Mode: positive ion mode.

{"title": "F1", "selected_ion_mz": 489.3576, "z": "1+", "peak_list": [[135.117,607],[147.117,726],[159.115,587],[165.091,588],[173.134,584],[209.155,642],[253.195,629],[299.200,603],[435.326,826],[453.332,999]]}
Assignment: Composition C30H49O5+; not identified further. (p = 0.98). Retention time: 8.1 min.
Annotated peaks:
- m/z 135.117 C10H15+
- m/z 147.117 C11H15+
- m/z 165.091 C10H13O2+
- m/z 209.155 C13H21O2+
- m/z 253.195 C19H25+
- m/z 299.200 C20H27O2+
- m/z 435.326 C30H43O2+
- m/z 453.332 C30H45O3+
Possible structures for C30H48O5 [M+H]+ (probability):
- Ananasic acid, CC(=CCCC(C)C1CC(O)C2(C)C3CCC4C(C)(C)C(O)CCC45CC35C(O)CC12C)C(=O)O, p=6%
- CC(C)=CCCC(C(=O)O)C1CC(O)C2(C)C3=C(CCC12C)C1(C)C(O)CC(O)C(C)(C)C1CC3, p=4%
- none of these, p=90%

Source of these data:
The study covers: Homo sapiens, Rattus norvegicus
MS platform: maXis
Preparation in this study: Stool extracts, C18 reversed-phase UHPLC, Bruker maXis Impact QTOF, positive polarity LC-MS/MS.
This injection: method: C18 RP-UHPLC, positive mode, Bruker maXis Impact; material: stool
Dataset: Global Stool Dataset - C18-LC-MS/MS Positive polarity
Tags: Stool
MassIVE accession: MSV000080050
